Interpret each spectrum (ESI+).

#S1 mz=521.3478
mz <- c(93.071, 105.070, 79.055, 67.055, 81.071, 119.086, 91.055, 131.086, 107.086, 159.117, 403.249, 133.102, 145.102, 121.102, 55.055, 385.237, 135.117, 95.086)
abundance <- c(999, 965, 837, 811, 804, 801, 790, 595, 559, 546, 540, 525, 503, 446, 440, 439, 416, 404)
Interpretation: Composition C30H49O7+; not identified further. CE 27.5.
Peak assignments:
- 403.249 C24H35O5+
- 159.117 C12H15+
- 145.102 C11H13+
- 135.117 C10H15+
- 133.102 C10H13+
- 131.086 C10H11+
- 121.102 C9H13+
- 119.086 C9H11+
- 107.086 C8H11+
- 105.070 C8H9+
- 95.086 C7H11+
- 93.071 C7H9+
- 91.055 C7H7+
- 81.071 C6H9+
- 79.055 C6H7+
- 67.055 C5H7+
- 55.055 C4H7+

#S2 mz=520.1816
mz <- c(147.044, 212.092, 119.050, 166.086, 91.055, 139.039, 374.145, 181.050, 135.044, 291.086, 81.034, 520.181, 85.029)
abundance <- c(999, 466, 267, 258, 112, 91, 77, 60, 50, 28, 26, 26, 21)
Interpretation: Composition C25H30NO11+; not identified further. Class: Carboxylic acids and derivatives. CE 27.5.
Peak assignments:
- 520.181 C25H30NO11+ precursor
- 374.145 C16H24NO9+
- 212.092 C10H14NO4+
- 181.050 C9H9O4+
- 166.086 C9H12NO2+
- 147.044 C9H7O2+
- 139.039 C7H7O3+
- 135.044 C8H7O2+
- 119.050 C8H7O+
- 91.055 C7H7+

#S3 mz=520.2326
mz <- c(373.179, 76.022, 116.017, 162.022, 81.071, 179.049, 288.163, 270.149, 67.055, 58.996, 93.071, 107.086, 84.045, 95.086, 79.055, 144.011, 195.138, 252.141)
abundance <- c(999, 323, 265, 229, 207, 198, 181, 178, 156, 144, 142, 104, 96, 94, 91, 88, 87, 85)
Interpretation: C22H38N3O9S+; most likely C22H37N3O9S as [M+H]+. No structure assigned. Class: Carboxylic acids and derivatives. CE 27.5.
Peak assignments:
- 373.179 C17H29N2O5S+
- 288.163 C14H26NO3S+
- 252.141 C14H22NOS+
- 195.138 C12H19O2+
- 179.049 C5H11N2O3S+
- 162.022 C5H8NO3S+
- 144.011 C5H6NO2S+
- 116.017 C4H6NOS+
- 107.086 C8H11+
- 95.086 C7H11+
- 93.071 C7H9+
- 84.045 C4H6NO+
- 81.071 C6H9+
- 79.055 C6H7+
- 76.022 C2H6NS+
- 67.055 C5H7+
- 58.996 C2H3S+

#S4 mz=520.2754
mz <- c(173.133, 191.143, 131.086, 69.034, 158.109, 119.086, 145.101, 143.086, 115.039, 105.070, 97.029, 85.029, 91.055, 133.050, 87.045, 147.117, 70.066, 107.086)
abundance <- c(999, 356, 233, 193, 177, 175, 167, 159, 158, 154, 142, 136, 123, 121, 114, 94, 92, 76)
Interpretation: Composition C24H42NO11+; not identified further. CE 27.5.
Peak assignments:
- 191.143 C13H19O+
- 173.133 C13H17+
- 158.109 C12H14+•
- 147.117 C11H15+
- 145.101 C11H13+
- 143.086 C11H11+
- 133.050 C5H9O4+
- 131.086 C10H11+
- 119.086 C9H11+
- 115.039 C5H7O3+
- 107.086 C8H11+
- 105.070 C8H9+
- 97.029 C5H5O2+
- 91.055 C7H7+
- 87.045 C4H7O2+
- 85.029 C4H5O2+
- 69.034 C4H5O+

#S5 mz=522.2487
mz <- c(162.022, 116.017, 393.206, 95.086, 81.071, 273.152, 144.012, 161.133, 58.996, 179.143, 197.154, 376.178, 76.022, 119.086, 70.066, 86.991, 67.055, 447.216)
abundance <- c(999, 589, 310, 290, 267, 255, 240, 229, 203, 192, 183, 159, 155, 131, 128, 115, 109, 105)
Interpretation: C22H40N3O9S+; most likely C22H39N3O9S as [M+H]+. No structure assigned. Class: Carboxylic acids and derivatives. CE 27.5.
Chance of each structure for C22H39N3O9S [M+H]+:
- NC(CCC(=O)NC(CSC(CCCCCCCCCO)CC(=O)O)C(=O)NCC(=O)O)C(=O)O (in silico) (0.17)
- other (0.83)
Peak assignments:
- 447.216 C20H35N2O7S+ loss of C2H5NO2
- 393.206 C17H33N2O6S+
- 273.152 C14H25O3S+
- 197.154 C12H21O2+
- 179.143 C12H19O+
- 162.022 C5H8NO3S+
- 161.133 C12H17+
- 144.012 C5H6NO2S+
- 119.086 C9H11+
- 116.017 C4H6NOS+
- 95.086 C7H11+
- 86.991 C3H3OS+
- 81.071 C6H9+
- 76.022 C2H6NS+
- 70.066 C4H8N+
- 67.055 C5H7+
- 58.996 C2H3S+

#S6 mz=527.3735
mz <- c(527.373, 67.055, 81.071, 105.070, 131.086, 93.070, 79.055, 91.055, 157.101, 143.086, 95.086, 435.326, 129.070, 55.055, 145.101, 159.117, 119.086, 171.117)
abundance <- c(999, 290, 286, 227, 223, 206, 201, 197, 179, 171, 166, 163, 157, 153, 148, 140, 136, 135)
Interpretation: Composition C33H51O5+; not identified further. CE 27.5.
Peak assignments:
- 527.373 C33H51O5+ precursor
- 435.326 C30H43O2+ loss of C3H8O3
- 171.117 C13H15+
- 159.117 C12H15+
- 157.101 C12H13+
- 145.101 C11H13+
- 143.086 C11H11+
- 131.086 C10H11+
- 129.070 C10H9+
- 119.086 C9H11+
- 105.070 C8H9+
- 95.086 C7H11+
- 93.070 C7H9+
- 91.055 C7H7+
- 81.071 C6H9+
- 79.055 C6H7+
- 67.055 C5H7+
- 55.055 C4H7+

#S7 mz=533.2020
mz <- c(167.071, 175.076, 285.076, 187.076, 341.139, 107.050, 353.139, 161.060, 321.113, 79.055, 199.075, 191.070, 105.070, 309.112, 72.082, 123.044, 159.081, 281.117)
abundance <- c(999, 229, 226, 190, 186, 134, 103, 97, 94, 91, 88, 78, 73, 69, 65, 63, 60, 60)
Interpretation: Composition C27H33O11+; not identified further. CE 27.5.
Peak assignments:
- 353.139 C21H21O5+
- 341.139 C20H21O5+
- 321.113 C20H17O4+
- 285.076 C16H13O5+
- 281.117 C18H17O3+
- 199.075 C13H11O2+
- 191.070 C11H11O3+
- 187.076 C12H11O2+
- 175.076 C11H11O2+
- 167.071 C9H11O3+
- 161.060 C10H9O2+
- 159.081 C11H11O+
- 123.044 C7H7O2+
- 107.050 C7H7O+
- 105.070 C8H9+
- 79.055 C6H7+

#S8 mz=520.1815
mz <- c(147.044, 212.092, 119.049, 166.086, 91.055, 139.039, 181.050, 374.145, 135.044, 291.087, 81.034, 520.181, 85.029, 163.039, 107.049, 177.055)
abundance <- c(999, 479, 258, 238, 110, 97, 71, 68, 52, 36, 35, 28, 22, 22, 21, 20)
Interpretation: Composition C25H30NO11+; not identified further. Class: Carboxylic acids and derivatives. CE 27.5.
Peak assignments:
- 520.181 C25H30NO11+ precursor
- 374.145 C16H24NO9+
- 212.092 C10H14NO4+
- 181.050 C9H9O4+
- 166.086 C9H12NO2+
- 147.044 C9H7O2+
- 139.039 C7H7O3+
- 135.044 C8H7O2+
- 119.049 C8H7O+
- 91.055 C7H7+

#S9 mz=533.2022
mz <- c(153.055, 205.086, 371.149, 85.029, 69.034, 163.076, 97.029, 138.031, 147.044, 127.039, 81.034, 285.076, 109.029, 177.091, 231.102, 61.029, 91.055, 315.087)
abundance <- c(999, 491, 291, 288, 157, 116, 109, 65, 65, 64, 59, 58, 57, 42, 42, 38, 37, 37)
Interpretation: Composition C27H33O11+; not identified further. CE 27.5.
Peak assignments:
- 371.149 C21H23O6+
- 285.076 C16H13O5+
- 231.102 C14H15O3+
- 205.086 C12H13O3+
- 177.091 C11H13O2+
- 163.076 C10H11O2+
- 153.055 C8H9O3+
- 147.044 C9H7O2+
- 127.039 C6H7O3+
- 109.029 C6H5O2+
- 97.029 C5H5O2+
- 85.029 C4H5O2+
- 81.034 C5H5O+
- 69.034 C4H5O+

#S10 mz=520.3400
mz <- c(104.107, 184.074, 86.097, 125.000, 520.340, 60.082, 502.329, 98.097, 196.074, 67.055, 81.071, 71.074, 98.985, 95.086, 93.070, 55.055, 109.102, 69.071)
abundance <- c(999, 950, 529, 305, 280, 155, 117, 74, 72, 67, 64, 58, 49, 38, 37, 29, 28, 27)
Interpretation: Fragments are those of a lysophosphatidylcholine. Mass fits LPC 18:2, C26H50NO7P, as [M+H]+. The chain is known only by its carbons and double bonds. CE 27.5.
Peak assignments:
- 520.340 C26H51NO7P+ precursor
- 196.074 C6H15NO4P+
- 184.074 C5H15NO4P+
- 125.000 C2H6O4P+
- 104.107 C5H14NO+
- 98.985 H4O4P+
- 98.097 C6H12N+
- 86.097 C5H12N+
- 81.071 C6H9+
- 67.055 C5H7+
- 60.082 C3H10N+

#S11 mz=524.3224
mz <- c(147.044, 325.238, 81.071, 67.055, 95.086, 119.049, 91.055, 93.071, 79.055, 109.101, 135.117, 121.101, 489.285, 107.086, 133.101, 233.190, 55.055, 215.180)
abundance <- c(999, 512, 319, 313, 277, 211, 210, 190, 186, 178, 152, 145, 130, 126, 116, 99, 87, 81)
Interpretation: C28H46NO8+; most likely C28H42O8 as [M+NH4]+. No structure assigned. CE 27.5.
Peak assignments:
- 489.285 C28H41O7+ loss of H2O + NH3
- 325.238 C19H33O4+
- 233.190 C16H25O+
- 215.180 C16H23+
- 147.044 C9H7O2+
- 135.117 C10H15+
- 133.101 C10H13+
- 121.101 C9H13+
- 119.049 C8H7O+
- 109.101 C8H13+
- 107.086 C8H11+
- 95.086 C7H11+
- 93.071 C7H9+
- 91.055 C7H7+
- 81.071 C6H9+
- 79.055 C6H7+
- 67.055 C5H7+
- 55.055 C4H7+

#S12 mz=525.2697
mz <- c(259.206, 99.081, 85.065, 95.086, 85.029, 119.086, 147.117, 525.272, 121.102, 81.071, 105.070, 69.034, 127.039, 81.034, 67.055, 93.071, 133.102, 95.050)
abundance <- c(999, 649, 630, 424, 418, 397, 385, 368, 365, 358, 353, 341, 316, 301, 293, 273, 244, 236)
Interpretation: Composition C27H41O10+; not identified further. CE 27.5.
Peak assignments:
- 525.272 C27H41O10+ precursor
- 259.206 C18H27O+
- 147.117 C11H15+
- 133.102 C10H13+
- 127.039 C6H7O3+
- 121.102 C9H13+
- 119.086 C9H11+
- 105.070 C8H9+
- 99.081 C6H11O+
- 95.086 C7H11+
- 95.050 C6H7O+
- 93.071 C7H9+
- 85.065 C5H9O+
- 85.029 C4H5O2+
- 81.071 C6H9+
- 81.034 C5H5O+
- 69.034 C4H5O+
- 67.055 C5H7+

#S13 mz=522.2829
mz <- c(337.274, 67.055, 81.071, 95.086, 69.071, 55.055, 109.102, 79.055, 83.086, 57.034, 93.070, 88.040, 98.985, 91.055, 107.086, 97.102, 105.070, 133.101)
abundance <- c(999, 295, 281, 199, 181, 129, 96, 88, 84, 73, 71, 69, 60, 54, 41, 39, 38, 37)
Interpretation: Composition C24H45NO9P+; not identified further. Class: Glycerophospholipids. CE 27.5.
Peak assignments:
- 337.274 C21H37O3+
- 109.102 C8H13+
- 107.086 C8H11+
- 98.985 H4O4P+
- 95.086 C7H11+
- 93.070 C7H9+
- 91.055 C7H7+
- 88.040 C3H6NO2+
- 83.086 C6H11+
- 81.071 C6H9+
- 79.055 C6H7+
- 69.071 C5H9+
- 67.055 C5H7+
- 57.034 C3H5O+
- 55.055 C4H7+

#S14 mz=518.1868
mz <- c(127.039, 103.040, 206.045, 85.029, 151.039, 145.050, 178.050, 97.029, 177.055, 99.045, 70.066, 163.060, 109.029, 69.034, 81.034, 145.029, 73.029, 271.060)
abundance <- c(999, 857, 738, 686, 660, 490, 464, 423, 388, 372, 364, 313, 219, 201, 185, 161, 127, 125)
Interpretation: Ion formula probably C22H32NO13+. CE 27.5.
Peak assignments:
- 271.060 C15H11O5+
- 206.045 C10H8NO4+
- 178.050 C9H8NO3+
- 177.055 C10H9O3+
- 163.060 C6H11O5+
- 151.039 C8H7O3+
- 145.050 C6H9O4+
- 145.029 C9H5O2+
- 127.039 C6H7O3+
- 109.029 C6H5O2+
- 103.040 C4H7O3+
- 99.045 C5H7O2+
- 97.029 C5H5O2+
- 85.029 C4H5O2+
- 81.034 C5H5O+
- 73.029 C3H5O2+
- 69.034 C4H5O+

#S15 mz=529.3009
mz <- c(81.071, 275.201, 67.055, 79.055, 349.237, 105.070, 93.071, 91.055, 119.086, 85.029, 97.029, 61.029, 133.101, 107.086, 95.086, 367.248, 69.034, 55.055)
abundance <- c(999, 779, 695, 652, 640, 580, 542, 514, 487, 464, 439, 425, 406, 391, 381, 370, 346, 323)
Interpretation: Composition C27H45O10+; not identified further. CE 27.5.
Chance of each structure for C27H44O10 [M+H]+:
- CCC=CCC1C(=O)C=CC1CCCCCCCC(=O)OCC(O)COC1OC(CO)C(O)C(O)C1O (0.11)
- other (0.89)
Peak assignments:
- 367.248 C21H35O5+
- 349.237 C21H33O4+
- 275.201 C18H27O2+
- 133.101 C10H13+
- 119.086 C9H11+
- 107.086 C8H11+
- 105.070 C8H9+
- 97.029 C5H5O2+
- 95.086 C7H11+
- 93.071 C7H9+
- 91.055 C7H7+
- 85.029 C4H5O2+
- 81.071 C6H9+
- 79.055 C6H7+
- 69.034 C4H5O+
- 67.055 C5H7+
- 61.029 C2H5O2+
- 55.055 C4H7+

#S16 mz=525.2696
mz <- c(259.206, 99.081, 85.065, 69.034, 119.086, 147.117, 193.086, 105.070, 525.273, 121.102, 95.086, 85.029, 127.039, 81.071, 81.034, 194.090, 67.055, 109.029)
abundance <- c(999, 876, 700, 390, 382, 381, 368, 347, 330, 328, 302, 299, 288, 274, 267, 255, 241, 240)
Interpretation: Composition C27H41O10+; not identified further. CE 27.5.
Peak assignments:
- 525.273 C27H41O10+ precursor
- 259.206 C18H27O+
- 193.086 C11H13O3+
- 147.117 C11H15+
- 127.039 C6H7O3+
- 121.102 C9H13+
- 119.086 C9H11+
- 109.029 C6H5O2+
- 105.070 C8H9+
- 99.081 C6H11O+
- 95.086 C7H11+
- 85.065 C5H9O+
- 85.029 C4H5O2+
- 81.071 C6H9+
- 81.034 C5H5O+
- 69.034 C4H5O+
- 67.055 C5H7+

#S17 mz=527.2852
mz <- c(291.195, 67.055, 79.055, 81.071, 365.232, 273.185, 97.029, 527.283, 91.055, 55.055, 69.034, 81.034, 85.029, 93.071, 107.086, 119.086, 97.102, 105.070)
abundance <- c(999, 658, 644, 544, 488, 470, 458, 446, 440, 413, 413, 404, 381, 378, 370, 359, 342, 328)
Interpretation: Composition C27H43O10+; not identified further. CE 27.5.
Peak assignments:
- 527.283 C27H43O10+ precursor
- 365.232 C21H33O5+
- 291.195 C18H27O3+
- 273.185 C18H25O2+
- 119.086 C9H11+
- 107.086 C8H11+
- 105.070 C8H9+
- 97.102 C7H13+
- 97.029 C5H5O2+
- 93.071 C7H9+
- 91.055 C7H7+
- 85.029 C4H5O2+
- 81.071 C6H9+
- 81.034 C5H5O+
- 79.055 C6H7+
- 69.034 C4H5O+
- 67.055 C5H7+
- 55.055 C4H7+

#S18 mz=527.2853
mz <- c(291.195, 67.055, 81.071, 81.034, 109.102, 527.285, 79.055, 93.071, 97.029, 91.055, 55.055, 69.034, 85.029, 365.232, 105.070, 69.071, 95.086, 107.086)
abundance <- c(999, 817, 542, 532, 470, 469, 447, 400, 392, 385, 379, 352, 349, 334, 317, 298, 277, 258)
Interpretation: Composition C27H43O10+; not identified further. CE 27.5.
Peak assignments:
- 527.285 C27H43O10+ precursor
- 365.232 C21H33O5+
- 291.195 C18H27O3+
- 109.102 C8H13+
- 107.086 C8H11+
- 105.070 C8H9+
- 97.029 C5H5O2+
- 95.086 C7H11+
- 93.071 C7H9+
- 91.055 C7H7+
- 85.029 C4H5O2+
- 81.071 C6H9+
- 81.034 C5H5O+
- 79.055 C6H7+
- 69.071 C5H9+
- 69.034 C4H5O+
- 67.055 C5H7+
- 55.055 C4H7+

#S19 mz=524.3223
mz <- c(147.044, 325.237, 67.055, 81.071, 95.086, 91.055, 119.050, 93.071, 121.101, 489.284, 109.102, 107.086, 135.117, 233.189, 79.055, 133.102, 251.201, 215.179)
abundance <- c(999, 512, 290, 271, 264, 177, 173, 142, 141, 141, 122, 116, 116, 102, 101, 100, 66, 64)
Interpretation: C28H46NO8+; most likely C28H42O8 as [M+NH4]+. No structure assigned. CE 27.5.
Peak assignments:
- 325.237 C19H33O4+
- 251.201 C16H27O2+
- 215.179 C16H23+
- 147.044 C9H7O2+
- 135.117 C10H15+
- 133.102 C10H13+
- 121.101 C9H13+
- 119.050 C8H7O+
- 109.102 C8H13+
- 107.086 C8H11+
- 95.086 C7H11+
- 93.071 C7H9+
- 91.055 C7H7+
- 81.071 C6H9+
- 79.055 C6H7+
- 67.055 C5H7+

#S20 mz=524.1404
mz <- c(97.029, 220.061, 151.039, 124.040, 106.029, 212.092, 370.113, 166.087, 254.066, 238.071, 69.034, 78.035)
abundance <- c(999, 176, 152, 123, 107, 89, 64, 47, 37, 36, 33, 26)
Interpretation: Ion formula probably C23H26NO13+. CE 27.5.
Peak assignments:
- 370.113 C16H20NO9+
- 220.061 C11H10NO4+
- 212.092 C10H14NO4+
- 166.087 C9H12NO2+
- 151.039 C8H7O3+
- 124.040 C6H6NO2+
- 106.029 C6H4NO+
- 97.029 C5H5O2+

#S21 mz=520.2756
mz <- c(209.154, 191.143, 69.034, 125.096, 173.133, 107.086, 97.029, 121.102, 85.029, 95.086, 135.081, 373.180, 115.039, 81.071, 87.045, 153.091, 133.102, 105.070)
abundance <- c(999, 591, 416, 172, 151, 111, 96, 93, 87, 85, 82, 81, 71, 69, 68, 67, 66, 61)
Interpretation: C24H42NO11+; most likely C24H38O11 as [M+NH4]+. No structure assigned. CE 27.5.
Chance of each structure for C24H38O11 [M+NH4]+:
- CC1=C(C=CC(C)OC2OC(COC3OCC(O)C(O)C3O)C(O)C(O)C2O)C(C)(C)CC(=O)C1 (0.09)
- CC(=O)C=CC1=C(C)CC(OC2OC(COC3OCC(O)(CO)C3O)C(O)C(O)C2O)CC1(C)C (0.03)
- other (0.88)
Peak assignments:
- 209.154 C13H21O2+
- 191.143 C13H19O+
- 173.133 C13H17+
- 153.091 C9H13O2+
- 135.081 C9H11O+
- 133.102 C10H13+
- 125.096 C8H13O+
- 121.102 C9H13+
- 115.039 C5H7O3+
- 107.086 C8H11+
- 105.070 C8H9+
- 97.029 C5H5O2+
- 95.086 C7H11+
- 87.045 C4H7O2+
- 85.029 C4H5O2+
- 81.071 C6H9+
- 69.034 C4H5O+

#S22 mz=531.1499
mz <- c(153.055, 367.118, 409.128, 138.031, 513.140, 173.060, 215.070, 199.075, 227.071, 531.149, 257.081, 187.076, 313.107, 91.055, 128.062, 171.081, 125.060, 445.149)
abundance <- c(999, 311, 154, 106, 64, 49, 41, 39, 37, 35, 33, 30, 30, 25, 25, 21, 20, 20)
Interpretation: Composition C26H27O12+; not identified further. CE 27.5.
Peak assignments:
- 531.149 C26H27O12+ precursor
- 513.140 C26H25O11+ loss of H2O
- 409.128 C23H21O7+
- 367.118 C21H19O6+
- 215.070 C13H11O3+
- 173.060 C11H9O2+
- 153.055 C8H9O3+
- 138.031 C7H6O3+•

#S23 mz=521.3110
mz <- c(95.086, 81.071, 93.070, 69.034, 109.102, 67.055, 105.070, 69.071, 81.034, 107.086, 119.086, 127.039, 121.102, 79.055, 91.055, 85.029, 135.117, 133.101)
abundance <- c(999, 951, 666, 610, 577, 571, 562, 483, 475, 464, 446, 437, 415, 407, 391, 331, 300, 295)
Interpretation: Composition C29H45O8+; not identified further. CE 27.5.
Peak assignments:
- 135.117 C10H15+
- 133.101 C10H13+
- 127.039 C6H7O3+
- 121.102 C9H13+
- 119.086 C9H11+
- 109.102 C8H13+
- 107.086 C8H11+
- 105.070 C8H9+
- 95.086 C7H11+
- 93.070 C7H9+
- 91.055 C7H7+
- 85.029 C4H5O2+
- 81.071 C6H9+
- 81.034 C5H5O+
- 79.055 C6H7+
- 69.071 C5H9+
- 69.034 C4H5O+
- 67.055 C5H7+

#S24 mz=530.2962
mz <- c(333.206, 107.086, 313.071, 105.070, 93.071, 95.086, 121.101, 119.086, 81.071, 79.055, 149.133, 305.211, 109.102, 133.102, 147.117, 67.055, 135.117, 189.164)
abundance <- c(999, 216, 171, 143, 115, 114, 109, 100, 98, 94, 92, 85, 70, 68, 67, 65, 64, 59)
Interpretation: C26H44NO10+; most likely C26H40O10 as [M+NH4]+. No structure assigned. CE 27.5.
Peak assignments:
- 333.206 C20H29O4+
- 305.211 C19H29O3+
- 189.164 C14H21+
- 149.133 C11H17+
- 147.117 C11H15+
- 135.117 C10H15+
- 133.102 C10H13+
- 121.101 C9H13+
- 119.086 C9H11+
- 109.102 C8H13+
- 107.086 C8H11+
- 105.070 C8H9+
- 95.086 C7H11+
- 93.071 C7H9+
- 81.071 C6H9+
- 79.055 C6H7+
- 67.055 C5H7+

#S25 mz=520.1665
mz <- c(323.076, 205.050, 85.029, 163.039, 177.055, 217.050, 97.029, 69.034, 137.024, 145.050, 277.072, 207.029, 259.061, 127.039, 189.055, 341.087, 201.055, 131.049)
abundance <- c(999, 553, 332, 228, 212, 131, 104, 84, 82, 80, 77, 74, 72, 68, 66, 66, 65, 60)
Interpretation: C21H30NO14+; most likely C21H26O14 as [M+NH4]+. No structure assigned. CE 27.5.
Peak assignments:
- 323.076 C15H15O8+
- 277.072 C14H13O6+
- 259.061 C14H11O5+
- 217.050 C12H9O4+
- 207.029 C10H7O5+
- 205.050 C11H9O4+
- 201.055 C12H9O3+
- 189.055 C11H9O3+
- 177.055 C10H9O3+
- 163.039 C9H7O3+
- 145.050 C6H9O4+
- 137.024 C7H5O3+
- 131.049 C9H7O+
- 127.039 C6H7O3+
- 97.029 C5H5O2+
- 85.029 C4H5O2+
- 69.034 C4H5O+

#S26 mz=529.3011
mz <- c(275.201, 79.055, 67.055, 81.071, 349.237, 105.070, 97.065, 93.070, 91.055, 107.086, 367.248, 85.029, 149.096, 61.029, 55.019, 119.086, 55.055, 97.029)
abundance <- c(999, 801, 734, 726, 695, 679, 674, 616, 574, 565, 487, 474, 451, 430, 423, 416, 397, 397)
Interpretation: Composition C27H45O10+; not identified further. CE 27.5.
Chance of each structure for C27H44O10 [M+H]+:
- CCC=CCC1C(=O)C=CC1CCCCCCCC(=O)OCC(O)COC1OC(CO)C(O)C(O)C1O (0.11)
- other (0.89)
Peak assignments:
- 367.248 C21H35O5+
- 275.201 C18H27O2+
- 149.096 C10H13O+
- 119.086 C9H11+
- 107.086 C8H11+
- 105.070 C8H9+
- 97.065 C6H9O+
- 97.029 C5H5O2+
- 93.070 C7H9+
- 91.055 C7H7+
- 85.029 C4H5O2+
- 81.071 C6H9+
- 79.055 C6H7+
- 67.055 C5H7+
- 61.029 C2H5O2+
- 55.055 C4H7+
- 55.019 C3H3O+

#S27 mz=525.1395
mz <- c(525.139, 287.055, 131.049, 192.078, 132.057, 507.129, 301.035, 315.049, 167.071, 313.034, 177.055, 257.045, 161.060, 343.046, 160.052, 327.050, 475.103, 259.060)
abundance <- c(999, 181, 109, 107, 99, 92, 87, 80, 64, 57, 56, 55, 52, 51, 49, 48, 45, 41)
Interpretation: C27H25O11+; most likely C27H24O11 as [M+H]+. No structure assigned. CE 27.5.
Chance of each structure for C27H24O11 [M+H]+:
- Palstatin, COc1cc(C2Oc3cc(-c4cc(=O)c5c(O)cc(O)cc5o4)cc(OC)c3OC2CO)cc(OC)c1O (0.44)
- COc1cc2c(c(-c3cc(=O)c4c(O)cc(O)cc4o3)c1)OC(c1cc(OC)c(O)c(OC)c1)C(CO)O2 (0.04)
- other (0.52)
Peak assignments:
- 525.139 C27H25O11+ precursor
- 507.129 C27H23O10+ loss of H2O
- 475.103 C26H19O9+ loss of CH6O2
- 343.046 C17H11O8+
- 327.050 C17H11O7+
- 313.034 C16H9O7+
- 301.035 C15H9O7+
- 287.055 C15H11O6+
- 259.060 C14H11O5+
- 257.045 C14H9O5+
- 192.078 C11H12O3+•
- 177.055 C10H9O3+
- 167.071 C9H11O3+
- 161.060 C10H9O2+
- 160.052 C10H8O2+•
- 132.057 C9H8O+•
- 131.049 C9H7O+

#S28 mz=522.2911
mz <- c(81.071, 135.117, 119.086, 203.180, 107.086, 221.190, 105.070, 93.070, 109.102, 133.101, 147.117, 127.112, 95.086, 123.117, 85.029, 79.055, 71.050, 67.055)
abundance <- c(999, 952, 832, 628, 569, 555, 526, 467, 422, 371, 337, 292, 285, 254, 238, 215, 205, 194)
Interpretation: Composition C24H44NO11+; not identified further. CE 27.5.
Peak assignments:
- 221.190 C15H25O+
- 203.180 C15H23+
- 147.117 C11H15+
- 135.117 C10H15+
- 133.101 C10H13+
- 127.112 C8H15O+
- 123.117 C9H15+
- 119.086 C9H11+
- 109.102 C8H13+
- 107.086 C8H11+
- 105.070 C8H9+
- 95.086 C7H11+
- 93.070 C7H9+
- 85.029 C4H5O2+
- 81.071 C6H9+
- 79.055 C6H7+
- 71.050 C4H7O+
- 67.055 C5H7+

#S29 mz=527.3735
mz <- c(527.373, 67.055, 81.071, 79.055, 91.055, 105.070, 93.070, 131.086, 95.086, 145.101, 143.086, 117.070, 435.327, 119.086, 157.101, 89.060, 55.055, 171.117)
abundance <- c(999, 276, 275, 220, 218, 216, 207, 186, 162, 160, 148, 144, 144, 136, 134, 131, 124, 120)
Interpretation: Composition C33H51O5+; not identified further. CE 27.5.
Peak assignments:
- 527.373 C33H51O5+ precursor
- 435.327 C30H43O2+ loss of C3H8O3
- 171.117 C13H15+
- 157.101 C12H13+
- 145.101 C11H13+
- 143.086 C11H11+
- 131.086 C10H11+
- 119.086 C9H11+
- 117.070 C9H9+
- 105.070 C8H9+
- 95.086 C7H11+
- 93.070 C7H9+
- 91.055 C7H7+
- 81.071 C6H9+
- 79.055 C6H7+
- 67.055 C5H7+
- 55.055 C4H7+

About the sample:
Source given for the study: Pterocarpus macrocarpus
Mass spectrometer: Q Exactive
Project: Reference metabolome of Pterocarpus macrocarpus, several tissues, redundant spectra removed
